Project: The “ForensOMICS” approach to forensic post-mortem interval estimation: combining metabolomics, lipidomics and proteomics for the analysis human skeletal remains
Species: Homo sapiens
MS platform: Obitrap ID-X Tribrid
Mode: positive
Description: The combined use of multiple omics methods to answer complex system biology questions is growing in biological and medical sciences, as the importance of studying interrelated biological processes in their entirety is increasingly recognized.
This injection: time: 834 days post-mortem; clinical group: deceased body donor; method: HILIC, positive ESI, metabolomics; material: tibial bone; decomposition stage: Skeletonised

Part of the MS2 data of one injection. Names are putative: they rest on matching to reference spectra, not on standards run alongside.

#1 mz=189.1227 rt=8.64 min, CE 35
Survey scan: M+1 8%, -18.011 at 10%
INTENSE:
86.0960 [C5H12N+] 132.1013 [C6H14NO2+]
MODERATE:
143.1172 [C7H15N2O+]
FAINT:
173.8659 167.1076 129.0201
Interpretation: Likely formula C8H16N2O3 ([M+H]+, ion C8H17N2O3+). Class: Carboxylic acids and derivatives.
Ranked candidates for C8H16N2O3 [M+H]+: 16% Gly-Ile, CCC(C)C(NC(=O)CN)C(=O)O; 12% Gly-Leu, CC(C)CC(NC(=O)CN)C(=O)O; 72% other

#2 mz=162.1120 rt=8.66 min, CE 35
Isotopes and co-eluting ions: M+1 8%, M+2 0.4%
INTENSE:
162.1118 [C7H16NO3+ (precursor)] 103.0384 [C4H7O3+] 60.0804 [C3H10N+] 85.0279 [C4H5O2+] 102.0908 [C5H12NO+]
MODERATE:
57.0331 [C3H5O+]
FAINT:
58.0648 [C3H8N+] 59.0726
Interpretation: Composition C7H16NO3+; not identified further.

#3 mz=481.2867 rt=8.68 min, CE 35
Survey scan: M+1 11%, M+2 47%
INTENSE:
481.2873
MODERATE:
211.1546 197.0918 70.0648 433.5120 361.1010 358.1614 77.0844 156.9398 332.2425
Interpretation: No confident match or formula.

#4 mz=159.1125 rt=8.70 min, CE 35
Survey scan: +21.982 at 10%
INTENSE:
88.0752 [C4H10NO+] 70.0648 [C4H8N+]
MODERATE:
159.1120 [C7H15N2O2+ (precursor)] 90.9762 76.9374 52.0096 56.9133
Interpretation: Likely formula C7H14N2O2 ([M+H]+, ion C7H15N2O2+).

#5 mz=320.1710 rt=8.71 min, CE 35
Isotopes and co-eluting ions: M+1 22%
INTENSE:
320.1706 [C15H22N5O3+ (precursor)] 261.1223 [C14H17N2O3+] 233.1276 [C13H17N2O2+]
MODERATE:
98.0595 [C5H8NO+] 136.0753 [C8H10NO+] 216.1009 [C13H14NO2+] 303.1433 [C15H19N4O3+] 107.0486 [C7H7O+] 66.0805 85.0395 [C3H5N2O+]
Interpretation: Likely formula C15H21N5O3 ([M+H]+, ion C15H22N5O3+).
Ranked candidates for C15H21N5O3 [M+H]+: 45% N=C(N)NCCCC1NC(=O)C(Cc2ccc(O)cc2)NC1=O; 55% other

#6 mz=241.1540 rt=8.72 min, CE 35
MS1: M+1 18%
INTENSE:
241.1537 [C12H21N2O3+ (precursor)]
MODERATE:
58.0648 [C3H8N+] 84.0803 [C5H10N+] 196.0959 [C10H14NO3+]
FAINT:
70.0646 [C4H8N+] 128.1064 [C7H14NO+] 144.1009 [C7H14NO2+] 202.0668 168.1005 [C9H14NO2+] 57.9016
Interpretation: Composition C12H21N2O3+; not identified further. Class: Carboxylic acids and derivatives.
Ranked candidates: 30% N,N-dimethyl-prolyl-proline, C[N+]1(C)CCCC1C(=O)N1CCCC1C(=O)O as [M]+; 3% CN(C)CCC=CC(=O)N1CCCC1C(=O)O as [M+H]+ (in silico); 67% other

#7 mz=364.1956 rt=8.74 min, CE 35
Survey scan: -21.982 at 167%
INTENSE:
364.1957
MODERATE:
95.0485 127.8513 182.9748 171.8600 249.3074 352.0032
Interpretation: Unknown.

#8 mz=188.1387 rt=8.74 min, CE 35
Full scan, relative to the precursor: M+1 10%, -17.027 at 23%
INTENSE:
86.0960 [C5H12N+] 84.0803 [C5H10N+] 143.1175 [C7H15N2O+] 188.1385 [C8H18N3O2+ (precursor)]
MODERATE:
129.1014 [C6H13N2O+] 160.1438 [C7H18N3O+] 69.0696 [C5H9+] 170.1282 [C8H16N3O+] 183.8783
Interpretation: Likely formula C8H17N3O2 ([M+H]+, ion C8H18N3O2+). Class: Carboxylic acids and derivatives.
Ranked candidates for C8H17N3O2 [M+H]+: 8% NCCCCCNC(=O)CNC=O (in silico); 7% 2-amino-N-(5-formamidopentyl)acetamide, NCC(=O)NCCCCCNC=O; 85% other

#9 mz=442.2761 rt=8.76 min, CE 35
INTENSE:
442.2764 [C19H36N7O5+ (precursor)] 117.0904 [C6H13O2+] 131.0809 [C5H11N2O2+]
MODERATE:
86.0960 [C5H12N+] 100.0751 [C5H10NO+] 175.1320 [C9H19O3+] 86.0597 [C4H8NO+] 142.0971 [C6H12N3O+] 233.1734 [C12H25O4+] 425.3118
Interpretation: Composition C19H36N7O5+; not identified further. This ion alone may not settle the call.

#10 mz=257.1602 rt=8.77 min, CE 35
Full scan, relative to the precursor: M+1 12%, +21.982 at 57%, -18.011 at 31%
INTENSE:
70.0648 [C4H8N+] 127.0860 [C6H11N2O+] 155.0809 [C7H11N2O2+] 129.1017
MODERATE:
226.1177 198.0864 84.0804 200.1386 [C9H18N3O2+] 103.0862 [C4H11N2O+] 153.0651
Interpretation: Level 3: related to the [M+H]+ ion of H-Gly-Pro-Gly-NH2, NCC(=O)N1CCCC1C(=O)NCC(N)=O, with +C2H4 (+28.0313 Da). That gives C11H20N4O3 ([M+H]+). Treat the relationship as a lead only.

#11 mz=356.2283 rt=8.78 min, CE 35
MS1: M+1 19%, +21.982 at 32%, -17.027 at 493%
INTENSE:
72.0804 [C4H10N+] 129.1016 [C6H13N2O+] 356.2288 [C16H30N5O4+ (precursor)] 117.1018 [C5H13N2O+] 228.1335 [C10H18N3O3+] 160.1437 [C7H18N3O+] 168.0760 [C7H10N3O2+]
MODERATE:
98.0594 [C5H8NO+] 240.1329 [C11H18N3O3+] 70.0648 [C4H8N+]
Interpretation: Composition C16H30N5O4+; not identified further. This ion alone may not settle the call.

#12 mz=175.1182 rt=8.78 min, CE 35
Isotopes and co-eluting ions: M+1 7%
INTENSE:
116.0700 [C5H10NO2+] 70.0647 [C4H8N+] 175.1181 [C6H15N4O2+ (precursor)] 98.0595 [C5H8NO+] 130.0968 [C5H12N3O+] 71.0488 [C4H7O+]
MODERATE:
115.0862 [C5H11N2O+] 87.0436 55.0540 60.0553
Interpretation: Formula C6H14N4O2, ion [M+H]+. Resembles Arginine (N=C(N)NCCCC(N)C(=O)O) but not peak for peak; possibly an isomer. Compound class: Organic acids and derivatives > Carboxylic acids and derivatives.
